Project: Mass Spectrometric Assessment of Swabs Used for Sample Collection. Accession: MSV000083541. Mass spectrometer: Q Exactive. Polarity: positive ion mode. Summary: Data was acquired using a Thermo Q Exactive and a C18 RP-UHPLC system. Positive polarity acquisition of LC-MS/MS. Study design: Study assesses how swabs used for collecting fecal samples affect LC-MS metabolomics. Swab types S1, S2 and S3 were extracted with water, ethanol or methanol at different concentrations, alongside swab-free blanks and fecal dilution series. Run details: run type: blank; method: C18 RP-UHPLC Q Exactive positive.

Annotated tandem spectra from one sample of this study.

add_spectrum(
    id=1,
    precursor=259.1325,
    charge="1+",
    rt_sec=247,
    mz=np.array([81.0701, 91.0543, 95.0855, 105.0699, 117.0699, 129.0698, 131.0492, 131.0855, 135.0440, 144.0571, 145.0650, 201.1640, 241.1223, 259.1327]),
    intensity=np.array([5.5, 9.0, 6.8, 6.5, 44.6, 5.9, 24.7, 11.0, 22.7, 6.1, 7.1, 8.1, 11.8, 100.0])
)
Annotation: Ion formula C16H19O3+; adduct and structure open. Estimated probability 1.00.
Assigned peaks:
  259.1327 C16H19O3+ (precursor)
  241.1223 C16H17O2+ (loss of H2O)
  145.0650 C10H9O+ (loss of C6H10O2)
  144.0571 C10H8O+•
  135.0440 C8H7O2+ (loss of C8H12O)
  131.0855 C10H11+ (loss of C6H8O3)
  131.0492 C9H7O+ (loss of C7H12O2)
  129.0698 C10H9+ (loss of C6H10O3)
  117.0699 C9H9+ (loss of C7H10O3)
  105.0699 C8H9+ (loss of C8H10O3)
  95.0855 C7H11+ (loss of C9H8O3)
  91.0543 C7H7+ (loss of C9H12O3)
  81.0701 C6H9+ (loss of C10H10O3)

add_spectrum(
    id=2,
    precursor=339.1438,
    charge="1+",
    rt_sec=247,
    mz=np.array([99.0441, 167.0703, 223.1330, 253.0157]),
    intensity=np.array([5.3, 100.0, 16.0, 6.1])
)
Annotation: Unassigned.

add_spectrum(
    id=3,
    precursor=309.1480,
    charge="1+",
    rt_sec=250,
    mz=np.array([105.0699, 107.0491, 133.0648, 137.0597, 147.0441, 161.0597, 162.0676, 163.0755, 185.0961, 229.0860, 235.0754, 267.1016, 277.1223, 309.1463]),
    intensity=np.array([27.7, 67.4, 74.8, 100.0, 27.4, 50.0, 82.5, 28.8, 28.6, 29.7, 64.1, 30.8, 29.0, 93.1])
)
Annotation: Ion formula C20H21O3+; adduct and structure open. Estimated probability 0.98.
Assigned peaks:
  309.1463 C20H21O3+ (precursor)
  277.1223 C19H17O2+ (loss of CH4O)
  267.1016 C17H15O3+ (loss of C3H6)
  235.0754 C16H11O2+ (loss of C4H10O)
  229.0860 C14H13O3+ (loss of C6H8)
  185.0961 C13H13O+ (loss of C7H8O2)
  163.0755 C10H11O2+ (loss of C10H10O)
  162.0676 C10H10O2+•
  161.0597 C10H9O2+ (loss of C10H12O)
  147.0441 C9H7O2+ (loss of C11H14O)
  137.0597 C8H9O2+ (loss of C12H12O)
  133.0648 C9H9O+ (loss of C11H12O2)
  107.0491 C7H7O+
  105.0699 C8H9+

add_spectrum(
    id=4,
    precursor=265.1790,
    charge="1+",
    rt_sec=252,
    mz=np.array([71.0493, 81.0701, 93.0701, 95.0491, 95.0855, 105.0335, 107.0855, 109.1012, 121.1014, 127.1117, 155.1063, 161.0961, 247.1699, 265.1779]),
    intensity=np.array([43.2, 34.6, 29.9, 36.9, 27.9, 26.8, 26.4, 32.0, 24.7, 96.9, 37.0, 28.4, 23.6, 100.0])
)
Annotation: Ion formula C16H25O3+; adduct and structure open. Estimated probability 0.98.
Assigned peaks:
  265.1779 C16H25O3+ (precursor)
  247.1699 C16H23O2+ (loss of H2O)
  161.0961 C11H13O+ (loss of C5H12O2)
  155.1063 C9H15O2+ (loss of C7H10O)
  127.1117 C8H15O+ (loss of C8H10O2)
  121.1014 C9H13+ (loss of C7H12O3)
  109.1012 C8H13+ (loss of C8H12O3)
  107.0855 C8H11+ (loss of C8H14O3)
  105.0335 C7H5O+ (loss of C9H20O2)
  95.0855 C7H11+ (loss of C9H14O3)
  95.0491 C6H7O+ (loss of C10H18O2)
  93.0701 C7H9+ (loss of C9H16O3)
  81.0701 C6H9+ (loss of C10H16O3)
  71.0493 C4H7O+ (loss of C12H18O2)

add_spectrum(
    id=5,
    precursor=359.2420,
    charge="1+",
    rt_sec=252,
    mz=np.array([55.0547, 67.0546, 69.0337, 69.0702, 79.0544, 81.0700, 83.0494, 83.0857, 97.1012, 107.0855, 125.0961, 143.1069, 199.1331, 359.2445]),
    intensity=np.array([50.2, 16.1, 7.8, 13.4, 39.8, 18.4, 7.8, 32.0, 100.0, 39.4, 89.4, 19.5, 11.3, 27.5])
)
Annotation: Level 3: related to the [M+H]+ ion of Bonactin, CCC(O)CC1CCC(C(C)C(=O)OC(C)CC2CCC(C(C)C(=O)O)O2)O1, with -C2H2O (-42.0106 Da). Ion C19H35O6+, neutral C19H34O6. The formula is firmer than the structure.
Assigned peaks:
  359.2445 C19H35O6+ (precursor)
  199.1331 C11H19O3+ (loss of C8H16O3)
  143.1069 C8H15O2+
  125.0961 C8H13O+
  107.0855 C8H11+
  97.1012 C7H13+
  83.0857 C6H11+
  83.0494 C5H7O+
  81.0700 C6H9+
  79.0544 C6H7+
  69.0702 C5H9+
  69.0337 C4H5O+
  67.0546 C5H7+
  55.0547 C4H7+

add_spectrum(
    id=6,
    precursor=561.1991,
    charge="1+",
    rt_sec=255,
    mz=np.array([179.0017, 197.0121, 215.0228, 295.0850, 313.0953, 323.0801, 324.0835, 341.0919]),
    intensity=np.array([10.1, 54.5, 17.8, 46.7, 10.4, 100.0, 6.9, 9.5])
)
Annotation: Unknown.

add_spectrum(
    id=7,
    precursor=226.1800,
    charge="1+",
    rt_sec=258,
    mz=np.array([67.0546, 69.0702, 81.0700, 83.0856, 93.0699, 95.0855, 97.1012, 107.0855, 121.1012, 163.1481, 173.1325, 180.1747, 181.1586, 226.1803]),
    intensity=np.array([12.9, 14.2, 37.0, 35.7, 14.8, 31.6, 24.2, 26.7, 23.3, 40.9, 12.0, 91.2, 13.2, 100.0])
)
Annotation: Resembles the [M+H-H2O]+ spectrum of FA 13:1;O2 (m/z 227.1642); the precursor differs by +HN -O. Ion formula C13H24NO2+. Most simply O replaced by NH (such as acid to amide), position undetermined. Treat the relationship as a lead only.
Assigned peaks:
  226.1803 C13H24NO2+ (precursor)
  181.1586 C12H21O+ (loss of CH3NO)
  180.1747 C12H22N+ (loss of CH2O2)
  163.1481 C12H19+ (loss of CH5NO2)
  121.1012 C9H13+ (loss of C4H11NO2)
  107.0855 C8H11+ (loss of C5H13NO2)
  97.1012 C7H13+ (loss of C6H11NO2)
  95.0855 C7H11+ (loss of C6H13NO2)
  93.0699 C7H9+ (loss of C6H15NO2)
  83.0856 C6H11+ (loss of C7H13NO2)
  81.0700 C6H9+ (loss of C7H15NO2)
  69.0702 C5H9+ (loss of C8H15NO2)
  67.0546 C5H7+ (loss of C8H17NO2)

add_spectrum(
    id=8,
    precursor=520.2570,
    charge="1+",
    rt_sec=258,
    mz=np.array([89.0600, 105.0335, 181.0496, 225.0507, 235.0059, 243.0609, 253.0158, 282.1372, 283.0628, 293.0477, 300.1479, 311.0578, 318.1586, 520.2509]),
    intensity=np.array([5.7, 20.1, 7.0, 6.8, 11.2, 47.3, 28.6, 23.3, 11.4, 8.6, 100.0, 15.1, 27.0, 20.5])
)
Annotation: No confident match or formula.

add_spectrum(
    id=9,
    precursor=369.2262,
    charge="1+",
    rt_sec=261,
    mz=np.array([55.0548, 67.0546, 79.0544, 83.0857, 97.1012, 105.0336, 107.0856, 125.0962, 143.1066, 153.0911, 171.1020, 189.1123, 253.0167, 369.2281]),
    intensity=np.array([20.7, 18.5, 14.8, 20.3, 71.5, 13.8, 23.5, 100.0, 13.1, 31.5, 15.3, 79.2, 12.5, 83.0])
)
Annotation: Ion formula C20H33O6+; adduct and structure open. Estimated probability 0.98.
Assigned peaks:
  369.2281 C20H33O6+ (precursor)
  189.1123 C9H17O4+ (loss of C11H16O2)
  171.1020 C9H15O3+ (loss of C11H18O3)
  153.0911 C9H13O2+
  143.1066 C8H15O2+
  125.0962 C8H13O+
  107.0856 C8H11+
  105.0336 C7H5O+
  97.1012 C7H13+
  83.0857 C6H11+
  79.0544 C6H7+
  67.0546 C5H7+
  55.0548 C4H7+

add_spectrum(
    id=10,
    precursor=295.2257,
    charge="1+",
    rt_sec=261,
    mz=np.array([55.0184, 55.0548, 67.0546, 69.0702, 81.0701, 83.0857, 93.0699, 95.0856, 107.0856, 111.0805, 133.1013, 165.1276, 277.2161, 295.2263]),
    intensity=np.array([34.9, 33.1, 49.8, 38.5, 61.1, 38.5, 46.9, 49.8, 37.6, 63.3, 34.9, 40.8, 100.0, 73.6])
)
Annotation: Ion formula C18H31O3+; adduct and structure open. Estimated probability 1.00.
Assigned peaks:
  295.2263 C18H31O3+ (precursor)
  277.2161 C18H29O2+ (loss of H2O)
  165.1276 C11H17O+ (loss of C7H14O2)
  133.1013 C10H13+ (loss of C8H18O3)
  111.0805 C7H11O+ (loss of C11H20O2)
  107.0856 C8H11+ (loss of C10H20O3)
  95.0856 C7H11+
  93.0699 C7H9+
  83.0857 C6H11+
  81.0701 C6H9+
  69.0702 C5H9+
  67.0546 C5H7+
  55.0548 C4H7+
  55.0184 C3H3O+

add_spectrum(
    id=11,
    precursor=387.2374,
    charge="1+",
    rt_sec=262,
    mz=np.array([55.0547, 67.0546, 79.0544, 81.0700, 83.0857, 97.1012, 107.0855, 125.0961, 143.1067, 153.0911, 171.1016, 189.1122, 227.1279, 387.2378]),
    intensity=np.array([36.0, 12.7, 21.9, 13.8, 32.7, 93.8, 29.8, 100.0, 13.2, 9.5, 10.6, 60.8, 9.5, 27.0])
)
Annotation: Ion formula C20H35O7+; adduct and structure open. Estimated probability 1.00.
Assigned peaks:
  387.2378 C20H35O7+ (precursor)
  227.1279 C12H19O4+ (loss of C8H16O3)
  189.1122 C9H17O4+ (loss of C11H18O3)
  171.1016 C9H15O3+
  153.0911 C9H13O2+
  143.1067 C8H15O2+
  125.0961 C8H13O+
  107.0855 C8H11+
  97.1012 C7H13+
  83.0857 C6H11+
  81.0700 C6H9+
  79.0544 C6H7+
  67.0546 C5H7+
  55.0547 C4H7+

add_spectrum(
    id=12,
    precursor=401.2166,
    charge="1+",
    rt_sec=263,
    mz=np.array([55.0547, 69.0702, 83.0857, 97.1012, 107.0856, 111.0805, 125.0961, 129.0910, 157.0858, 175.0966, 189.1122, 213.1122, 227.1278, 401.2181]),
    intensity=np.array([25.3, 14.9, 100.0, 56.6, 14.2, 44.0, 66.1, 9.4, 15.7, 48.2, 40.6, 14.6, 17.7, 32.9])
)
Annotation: Ion formula probably C20H33O8+. Estimated probability 0.70.
Assigned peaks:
  401.2181 C20H33O8+ (precursor)
  227.1278 C12H19O4+ (loss of C8H14O4)
  213.1122 C11H17O4+ (loss of C9H16O4)
  189.1122 C9H17O4+
  175.0966 C8H15O4+
  157.0858 C8H13O3+
  129.0910 C7H13O2+
  125.0961 C8H13O+
  111.0805 C7H11O+
  107.0856 C8H11+
  97.1012 C7H13+
  83.0857 C6H11+
  69.0702 C5H9+
  55.0547 C4H7+

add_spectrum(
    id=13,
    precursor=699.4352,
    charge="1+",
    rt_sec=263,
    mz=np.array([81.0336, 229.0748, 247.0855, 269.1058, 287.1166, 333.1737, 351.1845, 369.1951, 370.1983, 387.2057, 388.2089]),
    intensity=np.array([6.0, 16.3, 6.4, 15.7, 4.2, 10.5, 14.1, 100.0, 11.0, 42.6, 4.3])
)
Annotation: Unassigned.

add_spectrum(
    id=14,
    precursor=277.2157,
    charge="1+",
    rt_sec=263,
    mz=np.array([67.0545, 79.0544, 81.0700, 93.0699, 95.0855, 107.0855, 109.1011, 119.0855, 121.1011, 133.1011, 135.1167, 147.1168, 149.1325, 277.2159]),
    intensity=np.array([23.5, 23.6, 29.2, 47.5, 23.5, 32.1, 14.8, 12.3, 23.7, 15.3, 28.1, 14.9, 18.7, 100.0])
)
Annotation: Ion formula C18H29O2+; adduct and structure open. Estimated probability 1.00. May be an in-source fragment of 10.
Assigned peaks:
  277.2159 C18H29O2+ (precursor)
  149.1325 C11H17+ (loss of C7H12O2)
  147.1168 C11H15+ (loss of C7H14O2)
  135.1167 C10H15+ (loss of C8H14O2)
  133.1011 C10H13+ (loss of C8H16O2)
  121.1011 C9H13+ (loss of C9H16O2)
  119.0855 C9H11+ (loss of C9H18O2)
  109.1011 C8H13+ (loss of C10H16O2)
  107.0855 C8H11+ (loss of C10H18O2)
  95.0855 C7H11+ (loss of C11H18O2)
  93.0699 C7H9+ (loss of C11H20O2)
  81.0700 C6H9+ (loss of C12H20O2)
  79.0544 C6H7+ (loss of C12H22O2)
  67.0545 C5H7+

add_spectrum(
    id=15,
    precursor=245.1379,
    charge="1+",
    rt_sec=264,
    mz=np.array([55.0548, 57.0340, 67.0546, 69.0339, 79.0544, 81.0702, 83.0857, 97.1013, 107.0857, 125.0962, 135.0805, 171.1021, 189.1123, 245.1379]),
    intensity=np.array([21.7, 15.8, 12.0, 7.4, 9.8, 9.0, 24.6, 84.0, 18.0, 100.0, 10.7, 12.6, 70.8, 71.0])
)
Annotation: Ion formula C12H21O5+; adduct and structure open. Estimated probability 1.00.
Assigned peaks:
  245.1379 C12H21O5+ (precursor)
  189.1123 C9H17O4+ (loss of C3H4O)
  171.1021 C9H15O3+ (loss of C3H6O2)
  135.0805 C9H11O+ (loss of C3H10O4)
  125.0962 C8H13O+ (loss of C4H8O4)
  107.0857 C8H11+ (loss of C4H10O5)
  97.1013 C7H13+ (loss of C5H8O5)
  83.0857 C6H11+ (loss of C6H10O5)
  81.0702 C6H9+ (loss of C6H12O5)
  79.0544 C6H7+ (loss of C6H14O5)
  69.0339 C4H5O+ (loss of C8H16O4)
  67.0546 C5H7+ (loss of C7H14O5)
  57.0340 C3H5O+ (loss of C9H16O4)
  55.0548 C4H7+ (loss of C8H14O5)

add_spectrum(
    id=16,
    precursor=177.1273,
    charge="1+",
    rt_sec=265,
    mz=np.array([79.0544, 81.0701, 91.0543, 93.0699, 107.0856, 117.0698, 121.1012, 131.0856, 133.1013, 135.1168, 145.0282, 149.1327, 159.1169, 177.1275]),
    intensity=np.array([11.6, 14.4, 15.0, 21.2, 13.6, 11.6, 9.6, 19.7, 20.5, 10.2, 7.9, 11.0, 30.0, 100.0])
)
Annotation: Ion formula C12H17O+; adduct and structure open. Estimated probability 1.00.
Assigned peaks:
  177.1275 C12H17O+ (precursor)
  159.1169 C12H15+ (loss of H2O)
  149.1327 C11H17+ (loss of CO)
  135.1168 C10H15+ (loss of C2H2O)
  133.1013 C10H13+ (loss of C2H4O)
  131.0856 C10H11+ (loss of C2H6O)
  121.1012 C9H13+ (loss of C3H4O)
  117.0698 C9H9+ (loss of C3H8O)
  107.0856 C8H11+ (loss of C4H6O)
  93.0699 C7H9+ (loss of C5H8O)
  91.0543 C7H7+ (loss of C5H10O)
  81.0701 C6H9+ (loss of C6H8O)
  79.0544 C6H7+ (loss of C6H10O)

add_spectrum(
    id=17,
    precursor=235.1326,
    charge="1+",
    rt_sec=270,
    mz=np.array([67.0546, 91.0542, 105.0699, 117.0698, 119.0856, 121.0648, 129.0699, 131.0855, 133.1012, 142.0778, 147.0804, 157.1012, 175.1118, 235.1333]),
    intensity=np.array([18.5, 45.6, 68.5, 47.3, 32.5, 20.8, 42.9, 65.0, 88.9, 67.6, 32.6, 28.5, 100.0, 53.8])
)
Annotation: Ion formula C14H19O3+; adduct and structure open. Estimated probability 1.00.
Assigned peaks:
  235.1333 C14H19O3+ (precursor)
  175.1118 C12H15O+ (loss of C2H4O2)
  157.1012 C12H13+ (loss of C2H6O3)
  147.0804 C10H11O+ (loss of C4H8O2)
  142.0778 C11H10+•
  133.1012 C10H13+ (loss of C4H6O3)
  131.0855 C10H11+ (loss of C4H8O3)
  129.0699 C10H9+ (loss of C4H10O3)
  121.0648 C8H9O+ (loss of C6H10O2)
  119.0856 C9H11+ (loss of C5H8O3)
  117.0698 C9H9+ (loss of C5H10O3)
  105.0699 C8H9+ (loss of C6H10O3)
  91.0542 C7H7+ (loss of C7H12O3)
  67.0546 C5H7+ (loss of C9H12O3)

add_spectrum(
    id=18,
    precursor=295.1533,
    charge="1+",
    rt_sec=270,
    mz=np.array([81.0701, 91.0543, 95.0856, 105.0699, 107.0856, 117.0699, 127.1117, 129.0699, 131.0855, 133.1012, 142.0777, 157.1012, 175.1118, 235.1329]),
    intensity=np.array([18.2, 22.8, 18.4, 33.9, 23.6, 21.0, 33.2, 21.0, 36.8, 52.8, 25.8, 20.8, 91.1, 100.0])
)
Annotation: C16H23O5+; most likely C16H22O5 as [M+H]+. No structure assigned. Estimated probability 0.96.
Assigned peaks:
  235.1329 C14H19O3+ (loss of C2H4O2)
  175.1118 C12H15O+ (loss of C4H8O4)
  157.1012 C12H13+ (loss of C4H10O5)
  142.0777 C11H10+•
  133.1012 C10H13+ (loss of C6H10O5)
  131.0855 C10H11+ (loss of C6H12O5)
  129.0699 C10H9+ (loss of C6H14O5)
  127.1117 C8H15O+ (loss of C8H8O4)
  117.0699 C9H9+ (loss of C7H14O5)
  107.0856 C8H11+ (loss of C8H12O5)
  105.0699 C8H9+ (loss of C8H14O5)
  95.0856 C7H11+
  91.0543 C7H7+
  81.0701 C6H9+

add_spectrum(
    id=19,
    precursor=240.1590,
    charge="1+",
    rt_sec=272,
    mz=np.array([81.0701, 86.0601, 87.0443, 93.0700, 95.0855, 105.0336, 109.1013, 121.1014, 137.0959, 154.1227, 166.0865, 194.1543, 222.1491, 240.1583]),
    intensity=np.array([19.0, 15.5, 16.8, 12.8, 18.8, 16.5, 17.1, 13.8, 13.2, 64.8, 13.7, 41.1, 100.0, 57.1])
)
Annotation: C13H22NO3+; most likely C13H21NO3 as [M+H]+. No structure assigned. Estimated probability 0.78.
Assigned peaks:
  240.1583 C13H22NO3+ (precursor)
  222.1491 C13H20NO2+ (loss of H2O)
  194.1543 C12H20NO+ (loss of CH2O2)
  166.0865 C9H12NO2+ (loss of C4H10O)
  154.1227 C9H16NO+ (loss of C4H6O2)
  137.0959 C9H13O+ (loss of C4H9NO2)
  121.1014 C9H13+ (loss of C4H9NO3)
  109.1013 C8H13+ (loss of C5H9NO3)
  105.0336 C7H5O+ (loss of C6H17NO2)
  95.0855 C7H11+ (loss of C6H11NO3)
  93.0700 C7H9+ (loss of C6H13NO3)
  87.0443 C4H7O2+ (loss of C9H15NO)
  86.0601 C4H8NO+ (loss of C9H14O2)
  81.0701 C6H9+ (loss of C7H13NO3)

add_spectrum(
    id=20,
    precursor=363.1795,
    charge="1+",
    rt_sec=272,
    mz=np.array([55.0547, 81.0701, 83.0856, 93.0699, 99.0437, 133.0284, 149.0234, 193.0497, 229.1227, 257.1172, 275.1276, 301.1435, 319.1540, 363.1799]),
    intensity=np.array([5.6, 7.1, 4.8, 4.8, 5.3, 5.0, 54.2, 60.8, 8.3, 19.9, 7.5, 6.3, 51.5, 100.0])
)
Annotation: Ion formula C20H27O6+; adduct and structure open. Estimated probability 0.99.
Assigned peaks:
  363.1799 C20H27O6+ (precursor)
  319.1540 C18H23O5+ (loss of C2H4O)
  301.1435 C18H21O4+ (loss of C2H6O2)
  275.1276 C16H19O4+ (loss of C4H8O2)
  257.1172 C16H17O3+ (loss of C4H10O3)
  229.1227 C15H17O2+ (loss of C5H10O4)
  193.0497 C10H9O4+ (loss of C10H18O2)
  149.0234 C8H5O3+
  133.0284 C8H5O2+
  99.0437 C5H7O2+
  93.0699 C7H9+
  83.0856 C6H11+
  81.0701 C6H9+
  55.0547 C4H7+

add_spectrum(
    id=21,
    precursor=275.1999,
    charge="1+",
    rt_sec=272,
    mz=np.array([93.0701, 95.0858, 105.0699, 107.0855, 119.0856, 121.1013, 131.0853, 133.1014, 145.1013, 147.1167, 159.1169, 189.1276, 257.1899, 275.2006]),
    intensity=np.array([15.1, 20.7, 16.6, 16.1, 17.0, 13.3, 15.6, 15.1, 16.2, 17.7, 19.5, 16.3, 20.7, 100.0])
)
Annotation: Ion formula C18H27O2+; adduct and structure open. Likely class: Fatty Acyls. Estimated probability 1.00.
Assigned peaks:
  275.2006 C18H27O2+ (precursor)
  257.1899 C18H25O+ (loss of H2O)
  189.1276 C13H17O+ (loss of C5H10O)
  159.1169 C12H15+ (loss of C6H12O2)
  147.1167 C11H15+ (loss of C7H12O2)
  145.1013 C11H13+ (loss of C7H14O2)
  133.1014 C10H13+ (loss of C8H14O2)
  131.0853 C10H11+ (loss of C8H16O2)
  121.1013 C9H13+ (loss of C9H14O2)
  119.0856 C9H11+ (loss of C9H16O2)
  107.0855 C8H11+ (loss of C10H16O2)
  105.0699 C8H9+ (loss of C10H18O2)
  95.0858 C7H11+ (loss of C11H16O2)
  93.0701 C7H9+ (loss of C11H18O2)

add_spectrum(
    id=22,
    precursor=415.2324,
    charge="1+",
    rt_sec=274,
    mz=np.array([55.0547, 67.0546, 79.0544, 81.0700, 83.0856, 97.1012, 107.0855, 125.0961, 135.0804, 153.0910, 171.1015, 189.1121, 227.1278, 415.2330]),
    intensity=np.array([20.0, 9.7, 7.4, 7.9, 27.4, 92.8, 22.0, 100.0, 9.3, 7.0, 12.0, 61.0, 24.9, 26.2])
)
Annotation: Ion formula C21H35O8+; adduct and structure open. Estimated probability 0.94.
Assigned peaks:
  415.2330 C21H35O8+ (precursor)
  227.1278 C12H19O4+ (loss of C9H16O4)
  189.1121 C9H17O4+
  171.1015 C9H15O3+
  153.0910 C9H13O2+
  135.0804 C9H11O+
  125.0961 C8H13O+
  107.0855 C8H11+
  97.1012 C7H13+
  83.0856 C6H11+
  81.0700 C6H9+
  79.0544 C6H7+
  67.0546 C5H7+
  55.0547 C4H7+

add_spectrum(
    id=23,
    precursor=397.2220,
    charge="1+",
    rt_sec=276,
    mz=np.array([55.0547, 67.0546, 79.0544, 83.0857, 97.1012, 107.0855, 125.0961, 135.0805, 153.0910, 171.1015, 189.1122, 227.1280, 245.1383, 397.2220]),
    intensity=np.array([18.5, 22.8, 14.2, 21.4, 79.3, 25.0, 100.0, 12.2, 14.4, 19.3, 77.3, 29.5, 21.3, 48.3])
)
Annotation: Ion formula probably C21H33O7+. Another ion of the same compound would help confirm this. Estimated probability 0.87.
Assigned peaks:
  397.2220 C21H33O7+ (precursor)
  245.1383 C12H21O5+ (loss of C9H12O2)
  227.1280 C12H19O4+ (loss of C9H14O3)
  189.1122 C9H17O4+
  171.1015 C9H15O3+
  153.0910 C9H13O2+
  135.0805 C9H11O+
  125.0961 C8H13O+
  107.0855 C8H11+
  97.1012 C7H13+
  83.0857 C6H11+
  79.0544 C6H7+
  67.0546 C5H7+
  55.0547 C4H7+

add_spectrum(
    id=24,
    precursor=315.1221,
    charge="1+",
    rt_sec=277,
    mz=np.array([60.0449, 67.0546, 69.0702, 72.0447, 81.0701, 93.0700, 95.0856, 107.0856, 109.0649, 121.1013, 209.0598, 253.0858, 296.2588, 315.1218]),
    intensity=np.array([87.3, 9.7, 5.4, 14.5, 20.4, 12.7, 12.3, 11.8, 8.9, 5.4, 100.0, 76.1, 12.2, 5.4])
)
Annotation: C18H19O5+; most likely C18H18O5 as [M+H]+. No structure assigned. Likely class: Benzene and substituted derivatives. Estimated probability 0.94.
Assigned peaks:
  315.1218 C18H19O5+ (precursor)
  253.0858 C16H13O3+ (loss of C2H6O2)
  209.0598 C14H9O2+ (loss of C4H10O3)
  121.1013 C9H13+ (loss of C9H6O5)
  109.0649 C7H9O+
  107.0856 C8H11+
  95.0856 C7H11+
  93.0700 C7H9+
  81.0701 C6H9+
  69.0702 C5H9+
  67.0546 C5H7+
Ranked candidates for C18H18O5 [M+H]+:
  0.13 O=C(OCCOCCO)c1ccc(C(=O)c2ccccc2)cc1 (in silico)
  0.87 not listed

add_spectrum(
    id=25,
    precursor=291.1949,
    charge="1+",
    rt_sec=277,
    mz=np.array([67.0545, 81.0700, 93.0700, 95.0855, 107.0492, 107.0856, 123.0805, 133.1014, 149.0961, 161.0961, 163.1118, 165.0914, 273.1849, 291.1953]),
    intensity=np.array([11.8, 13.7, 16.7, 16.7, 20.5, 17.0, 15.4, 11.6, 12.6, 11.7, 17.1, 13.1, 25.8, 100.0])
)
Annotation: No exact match. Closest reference: FA 18:4 ([M+H]+ 277.2162), shifted by +13.9793 (+O -H2). Formula C18H26O3, [M+H]+. The formula is firmer than the structure.
Assigned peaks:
  291.1953 C18H27O3+ (precursor)
  273.1849 C18H25O2+ (loss of H2O)
  165.0914 C10H13O2+ (loss of C8H14O)
  163.1118 C11H15O+ (loss of C7H12O2)
  161.0961 C11H13O+ (loss of C7H14O2)
  149.0961 C10H13O+ (loss of C8H14O2)
  133.1014 C10H13+ (loss of C8H14O3)
  123.0805 C8H11O+ (loss of C10H16O2)
  107.0856 C8H11+ (loss of C10H16O3)
  107.0492 C7H7O+ (loss of C11H20O2)
  95.0855 C7H11+ (loss of C11H16O3)
  93.0700 C7H9+ (loss of C11H18O3)
  81.0700 C6H9+
  67.0545 C5H7+

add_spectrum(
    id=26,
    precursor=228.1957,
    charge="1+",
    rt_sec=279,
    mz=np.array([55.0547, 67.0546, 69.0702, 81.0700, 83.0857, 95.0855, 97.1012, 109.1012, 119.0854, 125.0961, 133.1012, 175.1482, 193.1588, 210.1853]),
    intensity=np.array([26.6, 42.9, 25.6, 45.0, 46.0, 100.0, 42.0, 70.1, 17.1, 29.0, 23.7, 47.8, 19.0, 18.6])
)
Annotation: Ion formula C13H26NO2+; adduct and structure open. Estimated probability 1.00.
Assigned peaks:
  210.1853 C13H24NO+ (loss of H2O)
  193.1588 C13H21O+ (loss of H2O + NH3)
  175.1482 C13H19+ (loss of 2 H2O + NH3)
  133.1012 C10H13+ (loss of C3H13NO2)
  125.0961 C8H13O+ (loss of C5H13NO)
  119.0854 C9H11+ (loss of C4H15NO2)
  109.1012 C8H13+ (loss of C5H13NO2)
  97.1012 C7H13+ (loss of C6H13NO2)
  95.0855 C7H11+ (loss of C6H15NO2)
  83.0857 C6H11+ (loss of C7H15NO2)
  81.0700 C6H9+ (loss of C7H17NO2)
  69.0702 C5H9+ (loss of C8H17NO2)
  67.0546 C5H7+ (loss of C8H19NO2)
  55.0547 C4H7+ (loss of C9H19NO2)

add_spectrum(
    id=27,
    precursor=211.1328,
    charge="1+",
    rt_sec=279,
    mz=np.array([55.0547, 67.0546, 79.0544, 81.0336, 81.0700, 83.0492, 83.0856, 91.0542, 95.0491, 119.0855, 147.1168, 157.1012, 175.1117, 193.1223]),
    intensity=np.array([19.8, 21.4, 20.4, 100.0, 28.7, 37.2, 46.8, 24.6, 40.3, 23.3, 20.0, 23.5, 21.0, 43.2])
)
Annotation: Ion formula C12H19O3+; adduct and structure open. Estimated probability 1.00.
Assigned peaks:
  193.1223 C12H17O2+ (loss of H2O)
  175.1117 C12H15O+ (loss of 2 H2O)
  157.1012 C12H13+ (loss of 3 H2O)
  147.1168 C11H15+ (loss of CH2O2 + H2O)
  119.0855 C9H11+ (loss of C3H8O3)
  95.0491 C6H7O+ (loss of C6H12O2)
  91.0542 C7H7+ (loss of C5H12O3)
  83.0856 C6H11+ (loss of C6H8O3)
  83.0492 C5H7O+ (loss of C7H12O2)
  81.0700 C6H9+ (loss of C6H10O3)
  81.0336 C5H5O+ (loss of C7H14O2)
  79.0544 C6H7+ (loss of C6H12O3)
  67.0546 C5H7+ (loss of C7H12O3)
  55.0547 C4H7+ (loss of C8H12O3)

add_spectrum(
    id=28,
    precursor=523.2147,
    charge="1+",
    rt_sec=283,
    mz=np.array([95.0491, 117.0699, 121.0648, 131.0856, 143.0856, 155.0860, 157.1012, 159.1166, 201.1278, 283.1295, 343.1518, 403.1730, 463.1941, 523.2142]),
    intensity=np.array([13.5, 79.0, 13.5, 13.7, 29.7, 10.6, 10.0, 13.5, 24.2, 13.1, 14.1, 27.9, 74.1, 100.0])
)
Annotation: C24H36NaO11+; most likely C24H36O11 as [M+Na]+. No structure assigned. Estimated probability 0.97.
Assigned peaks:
  523.2142 C24H36NaO11+ (precursor)
  463.1941 C22H32NaO9+ (loss of C2H4O2)
  403.1730 C20H28NaO7+ (loss of C4H8O4)
  343.1518 C18H24NaO5+ (loss of C6H12O6)
  283.1295 C16H20NaO3+
  201.1278 C14H17O+
  159.1166 C12H15+
  157.1012 C12H13+
  155.0860 C12H11+
  143.0856 C11H11+
  131.0856 C10H11+
  121.0648 C8H9O+
  117.0699 C9H9+
  95.0491 C6H7O+

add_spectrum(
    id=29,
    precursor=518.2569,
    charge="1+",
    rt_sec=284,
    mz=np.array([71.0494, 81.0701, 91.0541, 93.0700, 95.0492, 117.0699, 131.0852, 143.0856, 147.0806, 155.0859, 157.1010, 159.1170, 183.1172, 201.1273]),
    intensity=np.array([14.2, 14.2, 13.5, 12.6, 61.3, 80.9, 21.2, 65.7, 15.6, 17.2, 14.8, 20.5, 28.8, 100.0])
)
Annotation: C24H40NO11+; most likely C24H36O11 as [M+NH4]+. No structure assigned. Estimated probability 0.96.
Assigned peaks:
  201.1273 C14H17O+
  183.1172 C14H15+
  159.1170 C12H15+
  157.1010 C12H13+
  155.0859 C12H11+
  147.0806 C10H11O+
  143.0856 C11H11+
  131.0852 C10H11+
  117.0699 C9H9+
  95.0492 C6H7O+
  93.0700 C7H9+
  91.0541 C7H7+
  81.0701 C6H9+
  71.0494 C4H7O+

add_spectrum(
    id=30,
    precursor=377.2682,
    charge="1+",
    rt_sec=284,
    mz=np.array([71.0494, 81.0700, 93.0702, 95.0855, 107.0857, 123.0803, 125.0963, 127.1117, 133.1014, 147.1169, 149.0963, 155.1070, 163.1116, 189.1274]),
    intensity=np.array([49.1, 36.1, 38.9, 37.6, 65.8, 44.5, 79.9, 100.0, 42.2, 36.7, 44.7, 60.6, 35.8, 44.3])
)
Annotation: Ion formula C23H37O4+; adduct and structure open. Another ion of the same compound would help confirm this. Estimated probability 0.98.
Assigned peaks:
  189.1274 C13H17O+ (loss of C10H20O3)
  163.1116 C11H15O+
  155.1070 C9H15O2+
  149.0963 C10H13O+
  147.1169 C11H15+
  133.1014 C10H13+
  127.1117 C8H15O+
  125.0963 C8H13O+
  123.0803 C8H11O+
  107.0857 C8H11+
  95.0855 C7H11+
  93.0702 C7H9+
  81.0700 C6H9+
  71.0494 C4H7O+
